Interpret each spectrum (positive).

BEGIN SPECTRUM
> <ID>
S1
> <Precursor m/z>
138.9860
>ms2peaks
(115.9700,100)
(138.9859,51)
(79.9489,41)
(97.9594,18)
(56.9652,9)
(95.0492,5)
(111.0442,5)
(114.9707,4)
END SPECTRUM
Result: No annotation. RT 6.8 min.

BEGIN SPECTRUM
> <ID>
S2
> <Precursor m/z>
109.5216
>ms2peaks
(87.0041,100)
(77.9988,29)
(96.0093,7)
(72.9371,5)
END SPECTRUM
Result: Unassigned. RT 6.2 min.

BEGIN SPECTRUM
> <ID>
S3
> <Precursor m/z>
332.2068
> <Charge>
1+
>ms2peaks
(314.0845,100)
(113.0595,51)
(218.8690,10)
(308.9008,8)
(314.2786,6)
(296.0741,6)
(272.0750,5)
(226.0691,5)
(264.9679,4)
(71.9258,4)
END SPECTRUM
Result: Not annotated. RT 6.5 min.

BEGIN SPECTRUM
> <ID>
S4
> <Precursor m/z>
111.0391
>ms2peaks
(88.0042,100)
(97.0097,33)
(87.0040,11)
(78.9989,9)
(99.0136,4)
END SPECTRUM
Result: No annotation. RT 6.2 min.

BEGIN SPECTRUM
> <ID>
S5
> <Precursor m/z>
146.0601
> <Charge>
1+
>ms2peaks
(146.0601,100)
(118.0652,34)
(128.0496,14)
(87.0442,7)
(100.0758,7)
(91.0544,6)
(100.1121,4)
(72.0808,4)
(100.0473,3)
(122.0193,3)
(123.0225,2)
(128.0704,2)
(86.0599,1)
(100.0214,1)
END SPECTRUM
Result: Ion formula C9H8NO+; adduct and structure open. (p = 1.00). RT 6.7 min.
Fragment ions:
  91.0544 C7H7+ (loss of C2HNO)
  118.0652 C8H8N+ (loss of CO)
  128.0496 C9H6N+ (loss of H2O)
  146.0601 precursor

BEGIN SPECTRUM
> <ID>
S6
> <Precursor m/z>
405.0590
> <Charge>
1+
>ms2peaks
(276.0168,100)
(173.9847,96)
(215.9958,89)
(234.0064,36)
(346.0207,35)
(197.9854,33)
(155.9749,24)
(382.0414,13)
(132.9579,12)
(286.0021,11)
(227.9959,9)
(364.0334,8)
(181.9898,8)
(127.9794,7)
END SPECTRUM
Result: No annotation. RT 7.0 min.

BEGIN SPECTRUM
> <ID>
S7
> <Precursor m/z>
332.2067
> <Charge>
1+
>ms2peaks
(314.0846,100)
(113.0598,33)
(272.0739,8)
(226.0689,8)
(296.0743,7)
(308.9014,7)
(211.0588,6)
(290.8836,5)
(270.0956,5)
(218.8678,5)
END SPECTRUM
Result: No annotation. RT 6.7 min.

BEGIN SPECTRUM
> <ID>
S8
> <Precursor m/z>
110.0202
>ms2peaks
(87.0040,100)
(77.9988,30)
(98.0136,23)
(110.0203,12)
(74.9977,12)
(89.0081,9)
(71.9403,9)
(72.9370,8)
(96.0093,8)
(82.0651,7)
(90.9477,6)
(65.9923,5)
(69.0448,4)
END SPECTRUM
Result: Unknown. RT 5.8 min.

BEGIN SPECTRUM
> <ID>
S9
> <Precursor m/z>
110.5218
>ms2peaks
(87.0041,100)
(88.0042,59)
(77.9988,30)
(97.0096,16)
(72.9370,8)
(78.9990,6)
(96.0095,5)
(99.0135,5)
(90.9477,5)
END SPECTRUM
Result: No annotation. RT 5.9 min.

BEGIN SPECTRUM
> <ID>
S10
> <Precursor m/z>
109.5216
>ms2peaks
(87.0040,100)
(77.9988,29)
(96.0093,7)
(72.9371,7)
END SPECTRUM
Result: Unknown. RT 6.4 min.

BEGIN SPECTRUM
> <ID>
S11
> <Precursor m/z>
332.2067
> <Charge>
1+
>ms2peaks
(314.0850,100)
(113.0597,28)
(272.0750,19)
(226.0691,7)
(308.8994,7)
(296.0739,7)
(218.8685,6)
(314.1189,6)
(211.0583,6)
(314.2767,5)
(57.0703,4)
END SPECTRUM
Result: Not annotated. RT 6.9 min.

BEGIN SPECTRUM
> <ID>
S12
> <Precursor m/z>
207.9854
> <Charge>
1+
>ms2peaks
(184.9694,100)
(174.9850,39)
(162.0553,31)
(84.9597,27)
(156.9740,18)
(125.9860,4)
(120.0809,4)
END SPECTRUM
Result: Not annotated. RT 6.8 min.

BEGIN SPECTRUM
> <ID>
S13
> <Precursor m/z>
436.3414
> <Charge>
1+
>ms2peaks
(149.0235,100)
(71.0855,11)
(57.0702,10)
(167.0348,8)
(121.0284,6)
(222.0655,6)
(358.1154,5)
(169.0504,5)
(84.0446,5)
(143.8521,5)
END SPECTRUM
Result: Ion C26H46NO4+, likely [M+NH4]+ of C26H42O4; structure open. Likely class: Benzene and substituted derivatives. (p = 0.96). RT 6.4 min.
Fragment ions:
  57.0702 C4H9+
  71.0855 C5H11+
  121.0284 C7H5O2+
  149.0235 C8H5O3+
  167.0348 C8H7O4+
  169.0504 C8H9O4+

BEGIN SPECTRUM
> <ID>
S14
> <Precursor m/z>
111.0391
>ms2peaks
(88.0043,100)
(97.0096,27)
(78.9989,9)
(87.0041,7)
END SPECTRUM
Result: No confident match or formula. RT 6.0 min.

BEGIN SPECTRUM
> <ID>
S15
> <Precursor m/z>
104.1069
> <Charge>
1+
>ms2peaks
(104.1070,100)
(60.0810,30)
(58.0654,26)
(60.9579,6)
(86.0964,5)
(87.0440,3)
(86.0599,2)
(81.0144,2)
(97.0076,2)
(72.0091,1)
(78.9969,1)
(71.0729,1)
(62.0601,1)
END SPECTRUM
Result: Ion formula C5H14NO+; adduct and structure open. Likely class: Organonitrogen compounds. (p = 0.98). RT 6.7 min.
Fragment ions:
  58.0654 C3H8N+ (loss of C2H6O)
  60.0810 C3H10N+ (loss of C2H4O)
  62.0601 C2H8NO+ (loss of C3H6)
  86.0964 C5H12N+ (loss of H2O)
  104.1070 precursor

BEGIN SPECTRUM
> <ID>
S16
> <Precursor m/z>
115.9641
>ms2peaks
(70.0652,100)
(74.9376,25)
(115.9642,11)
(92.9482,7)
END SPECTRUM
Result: No annotation. RT 5.8 min.

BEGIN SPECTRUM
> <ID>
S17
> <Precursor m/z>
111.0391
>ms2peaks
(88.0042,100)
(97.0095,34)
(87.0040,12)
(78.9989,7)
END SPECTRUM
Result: Unknown. RT 6.5 min.

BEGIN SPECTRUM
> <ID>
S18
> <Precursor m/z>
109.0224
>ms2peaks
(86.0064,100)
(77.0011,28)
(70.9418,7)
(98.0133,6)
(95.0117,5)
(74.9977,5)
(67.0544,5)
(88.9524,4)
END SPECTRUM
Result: Unassigned. RT 6.5 min.

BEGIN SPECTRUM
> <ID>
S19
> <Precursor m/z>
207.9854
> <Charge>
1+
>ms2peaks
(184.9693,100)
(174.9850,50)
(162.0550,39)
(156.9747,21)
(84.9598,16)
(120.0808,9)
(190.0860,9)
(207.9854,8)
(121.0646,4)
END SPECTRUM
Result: No confident match or formula. RT 7.0 min.

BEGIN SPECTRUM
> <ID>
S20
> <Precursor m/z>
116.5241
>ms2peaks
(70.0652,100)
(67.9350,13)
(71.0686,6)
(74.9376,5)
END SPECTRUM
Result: Unknown. RT 6.1 min.

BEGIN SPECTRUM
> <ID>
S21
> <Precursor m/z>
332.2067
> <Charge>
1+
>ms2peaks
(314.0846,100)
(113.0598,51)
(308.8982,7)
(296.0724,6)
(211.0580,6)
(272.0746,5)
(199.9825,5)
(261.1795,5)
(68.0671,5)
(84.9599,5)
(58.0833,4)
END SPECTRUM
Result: Not annotated. RT 6.3 min.

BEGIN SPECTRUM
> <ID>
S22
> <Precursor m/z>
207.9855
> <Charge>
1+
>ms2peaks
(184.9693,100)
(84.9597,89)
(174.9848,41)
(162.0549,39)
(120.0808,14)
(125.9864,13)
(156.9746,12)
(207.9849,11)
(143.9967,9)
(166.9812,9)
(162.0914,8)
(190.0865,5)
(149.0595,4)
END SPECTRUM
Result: No confident match or formula. RT 6.6 min.

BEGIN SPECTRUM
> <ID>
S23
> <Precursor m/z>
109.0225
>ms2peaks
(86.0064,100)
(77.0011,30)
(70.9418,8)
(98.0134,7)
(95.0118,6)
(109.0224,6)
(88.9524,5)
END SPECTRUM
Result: Not annotated. RT 5.9 min.

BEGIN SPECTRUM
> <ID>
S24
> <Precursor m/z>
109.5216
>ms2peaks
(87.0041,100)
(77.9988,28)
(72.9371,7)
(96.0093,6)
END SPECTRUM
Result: Not annotated. RT 6.0 min.

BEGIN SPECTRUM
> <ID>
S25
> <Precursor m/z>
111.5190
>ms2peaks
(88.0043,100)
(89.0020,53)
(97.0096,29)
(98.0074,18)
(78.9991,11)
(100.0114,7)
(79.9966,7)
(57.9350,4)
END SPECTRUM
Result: No annotation. RT 5.7 min.

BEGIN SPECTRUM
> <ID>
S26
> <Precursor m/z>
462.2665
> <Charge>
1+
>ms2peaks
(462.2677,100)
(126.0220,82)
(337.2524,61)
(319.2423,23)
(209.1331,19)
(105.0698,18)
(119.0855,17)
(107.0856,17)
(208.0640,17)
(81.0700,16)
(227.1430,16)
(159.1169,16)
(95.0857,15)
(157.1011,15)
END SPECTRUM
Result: Level 3: related to the [M+H-2H2O]+ ion of Taurocholic acid, CC(CCC(=O)NCCS(=O)(=O)O)C1CCC2C3C(O)CC4CC(O)CCC4(C)C3CC(O)C12C, with -H2O (-18.0106 Da). That gives C26H40NO4S+. The link is tentative. RT 5.7 min.
Fragment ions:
  81.0700 C6H9+
  95.0857 C7H11+
  105.0698 C8H9+
  107.0856 C8H11+
  119.0855 C9H11+
  126.0220 C2H8NO3S+
  157.1011 C12H13+
  159.1169 C12H15+
  208.0640 C7H14NO4S+
  209.1331 C16H17+
  319.2423 C24H31+
  337.2524 C24H33O+
  462.2677 precursor

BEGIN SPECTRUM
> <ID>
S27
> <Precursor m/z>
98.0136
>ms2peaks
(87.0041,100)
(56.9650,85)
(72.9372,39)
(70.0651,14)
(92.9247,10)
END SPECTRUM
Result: No annotation. RT 6.5 min.

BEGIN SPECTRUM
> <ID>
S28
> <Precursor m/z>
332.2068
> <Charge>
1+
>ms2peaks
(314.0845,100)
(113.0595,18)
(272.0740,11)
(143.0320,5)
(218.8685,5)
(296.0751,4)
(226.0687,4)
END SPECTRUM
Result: Unknown. RT 7.1 min.

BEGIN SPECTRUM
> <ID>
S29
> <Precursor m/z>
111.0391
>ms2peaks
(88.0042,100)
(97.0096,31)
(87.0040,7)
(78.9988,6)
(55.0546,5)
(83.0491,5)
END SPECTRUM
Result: No annotation. RT 6.7 min.

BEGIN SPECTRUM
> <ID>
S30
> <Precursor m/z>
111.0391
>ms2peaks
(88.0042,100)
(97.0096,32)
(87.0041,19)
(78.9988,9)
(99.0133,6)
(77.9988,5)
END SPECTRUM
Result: Unknown. RT 6.3 min.

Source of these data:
Acquired on: Q Exactive
Method: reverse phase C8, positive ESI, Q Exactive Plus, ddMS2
Run type: blank
Data set: Mice GIMap Large-Intestine Positive
